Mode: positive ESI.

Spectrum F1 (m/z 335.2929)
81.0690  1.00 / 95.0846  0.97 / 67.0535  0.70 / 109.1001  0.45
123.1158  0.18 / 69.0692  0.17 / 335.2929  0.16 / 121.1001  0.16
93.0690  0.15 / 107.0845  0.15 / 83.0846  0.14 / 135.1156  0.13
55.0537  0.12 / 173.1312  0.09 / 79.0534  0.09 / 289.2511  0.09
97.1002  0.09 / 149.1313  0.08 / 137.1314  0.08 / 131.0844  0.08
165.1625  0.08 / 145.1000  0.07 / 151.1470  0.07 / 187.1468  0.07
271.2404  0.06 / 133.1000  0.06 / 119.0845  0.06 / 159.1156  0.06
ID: Composition C22H39O2+; not identified further. Observed at 913 s.
Peak formulas, by exact mass: 335.2929: precursor | 289.2511: C20H33O+ (loss of C2H6O) | 271.2404: C20H31+ (loss of C2H8O2) | 173.1312: C13H17+ | 165.1625: C12H21+ | 159.1156: C12H15+ | 151.1470: C11H19+ | 149.1313: C11H17+ | 145.1000: C11H13+ | 137.1314: C10H17+ | 135.1156: C10H15+ | 133.1000: C10H13+ | 131.0844: C10H11+ | 123.1158: C9H15+ | 121.1001: C9H13+ | 119.0845: C9H11+ | 109.1001: C8H13+ | 107.0845: C8H11+ | 97.1002: C7H13+ | 95.0846: C7H11+ | 93.0690: C7H9+ | 83.0846: C6H11+ | 81.0690: C6H9+ | 79.0534: C6H7+ | 69.0692: C5H9+ | 67.0535: C5H7+ | 55.0537: C4H7+

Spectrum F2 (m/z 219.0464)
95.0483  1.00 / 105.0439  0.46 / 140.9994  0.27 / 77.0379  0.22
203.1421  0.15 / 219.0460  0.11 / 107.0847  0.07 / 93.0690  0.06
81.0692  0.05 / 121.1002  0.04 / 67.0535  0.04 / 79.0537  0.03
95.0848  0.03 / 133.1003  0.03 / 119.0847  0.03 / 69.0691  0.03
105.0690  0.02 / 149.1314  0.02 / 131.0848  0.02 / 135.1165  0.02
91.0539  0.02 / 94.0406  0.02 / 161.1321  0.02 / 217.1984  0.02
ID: Best structure, with high confidence: Diphenylsulfone, O=S(=O)(c1ccccc1)c1ccccc1 (C12H10O2S, [M+H]+). Likely class: Benzene and substituted derivatives. Observed at 923 s.
Ranked candidates for C12H10O2S [M+H]+: Diphenylsulfone, O=S(=O)(c1ccccc1)c1ccccc1 (94%) | none of these (6%)
Peak formulas, by exact mass: 219.0460: precursor | 140.9994: C6H5O2S+ (piece *S(=O)(=O)c1ccccc1) | 95.0483: C6H7O+ | 77.0379: C6H5+ phenyl | 67.0535: C5H7+

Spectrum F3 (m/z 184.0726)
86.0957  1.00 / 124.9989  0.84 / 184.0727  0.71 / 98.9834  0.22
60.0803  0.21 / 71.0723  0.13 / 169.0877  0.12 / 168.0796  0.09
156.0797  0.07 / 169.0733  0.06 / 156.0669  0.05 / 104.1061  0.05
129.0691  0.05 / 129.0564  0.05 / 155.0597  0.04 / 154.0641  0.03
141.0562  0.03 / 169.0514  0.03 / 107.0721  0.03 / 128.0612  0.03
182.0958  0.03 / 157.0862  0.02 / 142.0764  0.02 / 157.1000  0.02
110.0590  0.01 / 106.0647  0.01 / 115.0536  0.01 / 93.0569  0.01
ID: Composition C5H15NO4P+; not identified further. Possibly formed in the source. Observed at 918 s.
Peak formulas, by exact mass: 184.0727: precursor | 124.9989: C2H6O4P+ (loss of C3H9N) | 104.1061: C5H14NO+ (loss of HPO3) | 98.9834: H4O4P+ (loss of C5H11N) | 86.0957: C5H12N+ (loss of H3PO4) | 60.0803: C3H10N+

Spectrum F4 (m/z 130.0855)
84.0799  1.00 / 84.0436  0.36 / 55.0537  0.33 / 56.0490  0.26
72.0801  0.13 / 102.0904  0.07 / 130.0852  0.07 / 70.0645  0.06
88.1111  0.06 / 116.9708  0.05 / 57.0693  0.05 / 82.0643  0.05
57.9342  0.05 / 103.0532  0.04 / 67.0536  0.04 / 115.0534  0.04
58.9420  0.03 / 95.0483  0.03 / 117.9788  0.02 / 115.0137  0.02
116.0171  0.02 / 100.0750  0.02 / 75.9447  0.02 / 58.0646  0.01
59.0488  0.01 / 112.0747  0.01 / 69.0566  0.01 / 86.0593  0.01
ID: Composition C6H12NO2+; not identified further. Observed at 910 s.
Peak formulas, by exact mass: 130.0852: precursor | 102.0904: C5H12NO+ (loss of CO) | 84.0799: C5H10N+ (loss of CH2O2) | 84.0436: C4H6NO+ (loss of C2H6O) | 82.0643: C5H8N+ (loss of CH4O2) | 72.0801: C4H10N+ (loss of C2H2O2) | 70.0645: C4H8N+ (loss of C2H4O2) | 57.0693: C4H9+ (loss of C2H3NO2) | 56.0490: C3H6N+ (loss of C3H6O2) | 55.0537: C4H7+ (loss of C2H5NO2)

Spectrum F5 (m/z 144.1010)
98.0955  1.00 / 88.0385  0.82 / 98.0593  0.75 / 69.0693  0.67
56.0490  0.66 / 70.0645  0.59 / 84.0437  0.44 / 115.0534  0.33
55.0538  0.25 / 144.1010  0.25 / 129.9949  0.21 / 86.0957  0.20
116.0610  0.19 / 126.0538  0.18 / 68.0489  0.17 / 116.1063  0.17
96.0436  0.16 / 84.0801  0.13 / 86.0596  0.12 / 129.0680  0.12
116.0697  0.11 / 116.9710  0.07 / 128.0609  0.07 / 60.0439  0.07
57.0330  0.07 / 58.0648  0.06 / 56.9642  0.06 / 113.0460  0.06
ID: Composition C7H14NO2+; not identified further. Observed at 922 s.
Peak formulas, by exact mass: 144.1010: precursor | 116.1063: C6H14NO+ (loss of CO) | 116.0697: C5H10NO2+ (loss of C2H4) | 98.0955: C6H12N+ (loss of CH2O2) | 98.0593: C5H8NO+ (loss of C2H6O) | 96.0436: C5H6NO+ (loss of C2H8O) | 88.0385: C3H6NO2+ (loss of C4H8) | 86.0957: C5H12N+ (loss of C2H2O2) | 86.0596: C4H8NO+ (loss of C3H6O) | 84.0801: C5H10N+ (loss of C2H4O2) | 84.0437: C4H6NO+ (loss of C3H8O) | 70.0645: C4H8N+ (loss of C3H6O2) | 69.0693: C5H9+ (loss of C2H5NO2) | 68.0489: C4H6N+ (loss of C3H8O2) | 60.0439: C2H6NO+ (loss of C5H8O) | 58.0648: C3H8N+ (loss of C4H6O2) | 57.0330: C3H5O+ (loss of C4H9NO) | 56.0490: C3H6N+ (loss of C4H8O2) | 55.0538: C4H7+ (loss of C3H7NO2)

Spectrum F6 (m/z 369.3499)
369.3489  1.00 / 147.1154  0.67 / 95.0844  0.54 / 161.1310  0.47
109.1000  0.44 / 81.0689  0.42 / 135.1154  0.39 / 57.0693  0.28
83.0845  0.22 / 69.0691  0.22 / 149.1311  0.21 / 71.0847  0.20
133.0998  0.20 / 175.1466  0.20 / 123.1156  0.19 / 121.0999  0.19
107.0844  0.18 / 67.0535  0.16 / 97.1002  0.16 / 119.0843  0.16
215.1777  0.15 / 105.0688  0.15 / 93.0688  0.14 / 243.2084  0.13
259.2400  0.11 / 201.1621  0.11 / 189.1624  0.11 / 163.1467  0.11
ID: Composition C27H45+; not identified further. Likely class: Steroids and steroid derivatives. Observed at 907 s.
Peak formulas, by exact mass: 369.3489: precursor | 259.2400: C19H31+ | 243.2084: C18H27+ | 215.1777: C16H23+ | 201.1621: C15H21+ | 189.1624: C14H21+ | 175.1466: C13H19+ | 163.1467: C12H19+ | 161.1310: C12H17+ | 149.1311: C11H17+ | 147.1154: C11H15+ | 135.1154: C10H15+ | 133.0998: C10H13+ | 123.1156: C9H15+ | 121.0999: C9H13+ | 119.0843: C9H11+ | 109.1000: C8H13+ | 107.0844: C8H11+ | 105.0688: C8H9+ | 97.1002: C7H13+ | 95.0844: C7H11+ | 93.0688: C7H9+ | 83.0845: C6H11+ | 81.0689: C6H9+ | 71.0847: C5H11+ | 69.0691: C5H9+ | 67.0535: C5H7+ | 57.0693: C4H9+

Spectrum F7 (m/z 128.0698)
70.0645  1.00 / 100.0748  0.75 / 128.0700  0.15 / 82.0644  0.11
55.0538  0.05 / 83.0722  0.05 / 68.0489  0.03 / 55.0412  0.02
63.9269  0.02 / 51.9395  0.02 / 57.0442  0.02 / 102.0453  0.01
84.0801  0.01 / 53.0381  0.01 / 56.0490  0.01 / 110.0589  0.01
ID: Composition C6H10NO2+; not identified further. Observed at 907 s.
Ranked candidates for C6H9NO2 [M+H]+: 5,6,7,7a-tetrahydro-3H-pyrrolo[1,2-c][1,3]oxazol-1-one, O=C1OCN2CCCC12 (21%) | none of these (79%)
Peak formulas, by exact mass: 128.0700: precursor | 100.0748: C5H10NO+ (loss of CO) | 82.0644: C5H8N+ (loss of CH2O2) | 70.0645: C4H8N+ (loss of C2H2O2) | 55.0538: C4H7+ (loss of C2H3NO2)

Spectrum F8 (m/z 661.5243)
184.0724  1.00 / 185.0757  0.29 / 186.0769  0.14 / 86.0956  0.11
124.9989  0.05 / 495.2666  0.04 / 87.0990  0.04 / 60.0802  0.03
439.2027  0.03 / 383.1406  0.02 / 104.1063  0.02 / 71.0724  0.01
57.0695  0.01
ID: Level 3: SM 31:1;O2 | C36H73N2O6P | [M+H]+. Sum composition; the individual chains are not resolved. Observed at 914 s.
Peak formulas, by exact mass: 184.0724: C5H15NO4P+ | 124.9989: C2H6O4P+ | 86.0956: C5H12N+

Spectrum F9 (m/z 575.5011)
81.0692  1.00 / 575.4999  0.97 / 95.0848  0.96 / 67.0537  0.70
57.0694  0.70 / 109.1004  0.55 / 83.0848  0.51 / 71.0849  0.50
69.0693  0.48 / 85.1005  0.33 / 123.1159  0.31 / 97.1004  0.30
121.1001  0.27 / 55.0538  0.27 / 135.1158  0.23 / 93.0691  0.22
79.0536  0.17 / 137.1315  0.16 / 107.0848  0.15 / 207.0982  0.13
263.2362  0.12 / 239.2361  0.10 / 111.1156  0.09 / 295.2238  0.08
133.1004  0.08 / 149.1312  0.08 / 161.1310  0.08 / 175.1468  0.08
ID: C37H67O4+; most likely C37H68O5 as [M+H-H2O]+. No structure assigned. Observed at 922 s.
Peak formulas, by exact mass: 575.4999: precursor | 295.2238: C18H31O3+ | 239.2361: C16H31O+ | 175.1468: C13H19+ | 161.1310: C12H17+ | 149.1312: C11H17+ | 137.1315: C10H17+ | 135.1158: C10H15+ | 133.1004: C10H13+ | 123.1159: C9H15+ | 121.1001: C9H13+ | 111.1156: C8H15+ | 109.1004: C8H13+ | 107.0848: C8H11+ | 97.1004: C7H13+ | 95.0848: C7H11+ | 93.0691: C7H9+ | 85.1005: C6H13+ | 83.0848: C6H11+ | 81.0692: C6H9+ | 79.0536: C6H7+ | 71.0849: C5H11+ | 69.0693: C5H9+ | 67.0537: C5H7+ | 57.0694: C4H9+ | 55.0538: C4H7+

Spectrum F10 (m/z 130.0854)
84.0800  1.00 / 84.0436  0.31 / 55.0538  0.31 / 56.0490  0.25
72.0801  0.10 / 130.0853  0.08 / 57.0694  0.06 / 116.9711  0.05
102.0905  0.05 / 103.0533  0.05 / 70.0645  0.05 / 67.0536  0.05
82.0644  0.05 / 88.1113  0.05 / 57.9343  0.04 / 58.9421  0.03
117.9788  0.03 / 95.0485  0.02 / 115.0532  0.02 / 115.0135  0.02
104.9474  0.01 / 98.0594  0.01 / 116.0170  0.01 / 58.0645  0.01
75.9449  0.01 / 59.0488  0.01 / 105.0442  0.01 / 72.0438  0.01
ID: Composition C6H12NO2+; not identified further. Observed at 921 s.
Peak formulas, by exact mass: 130.0853: precursor | 102.0905: C5H12NO+ (loss of CO) | 84.0800: C5H10N+ (loss of CH2O2) | 84.0436: C4H6NO+ (loss of C2H6O) | 82.0644: C5H8N+ (loss of CH4O2) | 72.0801: C4H10N+ (loss of C2H2O2) | 70.0645: C4H8N+ (loss of C2H4O2) | 67.0536: C5H7+ (loss of CH5NO2) | 57.0694: C4H9+ (loss of C2H3NO2) | 56.0490: C3H6N+ (loss of C3H6O2) | 55.0538: C4H7+ (loss of C2H5NO2)

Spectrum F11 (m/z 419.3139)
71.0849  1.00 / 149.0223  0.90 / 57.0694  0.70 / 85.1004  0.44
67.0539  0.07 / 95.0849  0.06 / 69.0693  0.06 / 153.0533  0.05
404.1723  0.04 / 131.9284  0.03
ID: Formula only (level 4): ion C26H43O4+; adduct uncertain. Observed at 919 s.
Peak formulas, by exact mass: 153.0533: C8H9O3+ | 149.0223: C8H5O3+ | 95.0849: C7H11+ | 85.1004: C6H13+ | 71.0849: C5H11+ | 69.0693: C5H9+ | 67.0539: C5H7+ | 57.0694: C4H9+

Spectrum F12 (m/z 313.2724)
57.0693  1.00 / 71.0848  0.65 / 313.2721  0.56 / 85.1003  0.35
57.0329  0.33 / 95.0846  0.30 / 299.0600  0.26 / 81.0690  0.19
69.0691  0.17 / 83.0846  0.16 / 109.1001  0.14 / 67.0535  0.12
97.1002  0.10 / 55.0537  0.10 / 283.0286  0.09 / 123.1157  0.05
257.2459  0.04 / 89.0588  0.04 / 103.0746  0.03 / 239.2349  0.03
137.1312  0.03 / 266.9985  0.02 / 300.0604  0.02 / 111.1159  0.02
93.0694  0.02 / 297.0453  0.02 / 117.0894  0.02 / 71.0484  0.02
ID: [M+H-H2O]+ of MG 16:0, C19H38O4. Observed at 924 s.
Peak formulas, by exact mass: 313.2721: precursor | 257.2459: C16H33O2+ (loss of C3H4O) | 123.1157: C9H15+ | 109.1001: C8H13+ | 97.1002: C7H13+ | 95.0846: C7H11+ | 85.1003: C6H13+ | 83.0846: C6H11+ | 81.0690: C6H9+ | 71.0848: C5H11+ | 69.0691: C5H9+ | 67.0535: C5H7+ | 57.0693: C4H9+ | 57.0329: C3H5O+ | 55.0537: C4H7+

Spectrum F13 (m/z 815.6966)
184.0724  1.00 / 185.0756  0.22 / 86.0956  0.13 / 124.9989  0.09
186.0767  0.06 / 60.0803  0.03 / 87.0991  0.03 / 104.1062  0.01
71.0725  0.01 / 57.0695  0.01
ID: SM 42:1;O2, C47H95N2O6P, [M+H]+; sphingomyelin by its class-specific fragments. Sum composition; the individual chains are not resolved. Observed at 919 s.
Peak formulas, by exact mass: 184.0724: C5H15NO4P+ | 124.9989: C2H6O4P+ | 86.0956: C5H12N+

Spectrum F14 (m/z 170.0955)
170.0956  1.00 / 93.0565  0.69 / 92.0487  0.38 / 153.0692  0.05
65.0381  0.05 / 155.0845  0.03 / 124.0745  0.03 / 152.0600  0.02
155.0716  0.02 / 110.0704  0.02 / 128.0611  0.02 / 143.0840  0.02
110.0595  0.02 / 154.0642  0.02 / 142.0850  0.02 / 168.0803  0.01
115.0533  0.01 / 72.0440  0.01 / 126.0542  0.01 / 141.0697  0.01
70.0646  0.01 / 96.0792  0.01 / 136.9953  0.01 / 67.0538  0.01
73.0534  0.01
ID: Composition C12H12N+; not identified further. Likely class: Benzene and substituted derivatives. Observed at 913 s.
Peak formulas, by exact mass: 170.0956: precursor | 153.0692: C12H9+ (loss of NH3) | 93.0565: C6H7N+• | 92.0487: C6H6N+ (loss of C6H6) | 65.0381: C5H5+

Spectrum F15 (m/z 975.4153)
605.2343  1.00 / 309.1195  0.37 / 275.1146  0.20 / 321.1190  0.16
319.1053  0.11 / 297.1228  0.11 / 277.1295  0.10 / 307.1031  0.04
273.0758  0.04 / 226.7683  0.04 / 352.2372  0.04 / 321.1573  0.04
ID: Not annotated. Observed at 918 s.

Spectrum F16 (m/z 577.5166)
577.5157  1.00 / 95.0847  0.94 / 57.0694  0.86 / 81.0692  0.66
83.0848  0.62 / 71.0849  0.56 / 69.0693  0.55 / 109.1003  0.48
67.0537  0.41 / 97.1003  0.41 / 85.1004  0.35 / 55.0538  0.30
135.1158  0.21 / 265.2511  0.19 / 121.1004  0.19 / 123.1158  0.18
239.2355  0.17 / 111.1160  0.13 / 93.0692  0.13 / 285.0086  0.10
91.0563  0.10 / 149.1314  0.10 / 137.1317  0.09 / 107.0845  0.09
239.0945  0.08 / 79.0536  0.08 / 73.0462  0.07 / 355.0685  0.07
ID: Tentative composition C37H69O4+. Observed at 922 s.
Peak formulas, by exact mass: 577.5157: precursor | 265.2511: C18H33O+ | 239.2355: C16H31O+ | 149.1314: C11H17+ | 137.1317: C10H17+ | 135.1158: C10H15+ | 123.1158: C9H15+ | 121.1004: C9H13+ | 111.1160: C8H15+ | 109.1003: C8H13+ | 107.0845: C8H11+ | 97.1003: C7H13+ | 95.0847: C7H11+ | 93.0692: C7H9+ | 85.1004: C6H13+ | 83.0848: C6H11+ | 81.0692: C6H9+ | 79.0536: C6H7+ | 71.0849: C5H11+ | 69.0693: C5H9+ | 67.0537: C5H7+ | 57.0694: C4H9+ | 55.0538: C4H7+

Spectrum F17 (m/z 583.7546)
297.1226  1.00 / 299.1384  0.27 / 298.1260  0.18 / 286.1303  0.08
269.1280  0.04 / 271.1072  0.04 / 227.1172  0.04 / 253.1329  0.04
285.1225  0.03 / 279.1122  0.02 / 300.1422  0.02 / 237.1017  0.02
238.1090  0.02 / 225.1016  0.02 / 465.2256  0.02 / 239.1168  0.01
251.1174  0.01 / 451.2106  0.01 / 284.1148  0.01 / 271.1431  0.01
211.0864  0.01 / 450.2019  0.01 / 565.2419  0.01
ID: No confident match or formula. Observed at 917 s.

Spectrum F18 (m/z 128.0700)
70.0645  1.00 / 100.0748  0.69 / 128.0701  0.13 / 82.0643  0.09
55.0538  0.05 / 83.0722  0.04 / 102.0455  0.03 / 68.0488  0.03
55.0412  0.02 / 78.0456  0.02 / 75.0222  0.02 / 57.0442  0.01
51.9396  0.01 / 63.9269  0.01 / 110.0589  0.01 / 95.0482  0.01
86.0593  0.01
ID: Composition C6H10NO2+; not identified further. Observed at 919 s.
Ranked candidates for C6H9NO2 [M+H]+: 5,6,7,7a-tetrahydro-3H-pyrrolo[1,2-c][1,3]oxazol-1-one, O=C1OCN2CCCC12 (21%) | none of these (79%)
Peak formulas, by exact mass: 128.0701: precursor | 100.0748: C5H10NO+ (loss of CO) | 82.0643: C5H8N+ (loss of CH2O2) | 70.0645: C4H8N+ (loss of C2H2O2) | 55.0538: C4H7+ (loss of C2H3NO2)

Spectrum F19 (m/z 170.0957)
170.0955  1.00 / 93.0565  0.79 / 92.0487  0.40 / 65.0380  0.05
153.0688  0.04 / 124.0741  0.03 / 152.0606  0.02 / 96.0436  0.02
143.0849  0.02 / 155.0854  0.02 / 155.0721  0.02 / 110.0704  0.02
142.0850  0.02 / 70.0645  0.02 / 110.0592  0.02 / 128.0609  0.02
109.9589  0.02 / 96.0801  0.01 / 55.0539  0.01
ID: Composition C12H12N+; not identified further. Likely class: Benzene and substituted derivatives. Observed at 925 s.
Peak formulas, by exact mass: 170.0955: precursor | 153.0688: C12H9+ (loss of NH3) | 93.0565: C6H7N+• | 92.0487: C6H6N+ (loss of C6H6) | 65.0380: C5H5+

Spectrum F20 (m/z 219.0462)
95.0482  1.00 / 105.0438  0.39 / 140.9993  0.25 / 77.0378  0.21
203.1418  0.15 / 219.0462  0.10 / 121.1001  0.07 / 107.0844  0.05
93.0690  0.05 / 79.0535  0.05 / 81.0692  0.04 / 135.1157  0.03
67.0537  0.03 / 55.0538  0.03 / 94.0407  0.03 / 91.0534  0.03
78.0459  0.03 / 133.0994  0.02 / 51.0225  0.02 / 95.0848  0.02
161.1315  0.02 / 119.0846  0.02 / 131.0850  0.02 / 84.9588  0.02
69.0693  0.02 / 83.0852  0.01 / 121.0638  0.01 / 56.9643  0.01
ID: Best structure, with high confidence: Diphenylsulfone, O=S(=O)(c1ccccc1)c1ccccc1 (C12H10O2S, [M+H]+). Observed at 908 s.
Ranked candidates for C12H10O2S [M+H]+: Diphenylsulfone, O=S(=O)(c1ccccc1)c1ccccc1 (94%) | none of these (6%)
Peak formulas, by exact mass: 219.0462: precursor | 140.9993: C6H5O2S+ (piece *S(=O)(=O)c1ccccc1) | 95.0482: C6H7O+ | 79.0535: C6H7+ (piece *c1ccccc1) | 77.0378: C6H5+ phenyl

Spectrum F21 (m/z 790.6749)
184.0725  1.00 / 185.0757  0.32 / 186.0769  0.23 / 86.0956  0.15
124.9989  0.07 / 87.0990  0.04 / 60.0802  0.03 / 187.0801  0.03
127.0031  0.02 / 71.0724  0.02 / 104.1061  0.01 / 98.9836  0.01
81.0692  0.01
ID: No annotation. Observed at 922 s.

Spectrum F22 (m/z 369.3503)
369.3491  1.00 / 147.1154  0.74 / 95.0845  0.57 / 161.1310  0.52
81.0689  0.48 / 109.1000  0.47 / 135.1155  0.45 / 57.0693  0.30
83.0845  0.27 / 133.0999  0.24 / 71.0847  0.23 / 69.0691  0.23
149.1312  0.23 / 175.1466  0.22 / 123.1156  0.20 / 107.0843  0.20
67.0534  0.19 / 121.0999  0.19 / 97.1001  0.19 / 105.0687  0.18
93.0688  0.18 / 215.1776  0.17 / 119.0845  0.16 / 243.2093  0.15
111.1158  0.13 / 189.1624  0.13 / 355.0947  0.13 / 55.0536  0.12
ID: Composition C27H45+; not identified further. Likely class: Steroids and steroid derivatives. Observed at 919 s.
Peak formulas, by exact mass: 369.3491: precursor | 243.2093: C18H27+ | 215.1776: C16H23+ | 189.1624: C14H21+ | 175.1466: C13H19+ | 161.1310: C12H17+ | 149.1312: C11H17+ | 147.1154: C11H15+ | 135.1155: C10H15+ | 133.0999: C10H13+ | 123.1156: C9H15+ | 121.0999: C9H13+ | 119.0845: C9H11+ | 111.1158: C8H15+ | 109.1000: C8H13+ | 107.0843: C8H11+ | 105.0687: C8H9+ | 97.1001: C7H13+ | 95.0845: C7H11+ | 93.0688: C7H9+ | 83.0845: C6H11+ | 81.0689: C6H9+ | 71.0847: C5H11+ | 69.0691: C5H9+ | 67.0534: C5H7+ | 57.0693: C4H9+ | 55.0536: C4H7+

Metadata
Sample origin: Homo sapiens
Acquired on: Orbitrap Fusion Lumos
Material: plasma (NIST SRM 1950)
Extract: cold ethanol protein precipitation
Method: C18 HSS T3, positive mode
Dataset: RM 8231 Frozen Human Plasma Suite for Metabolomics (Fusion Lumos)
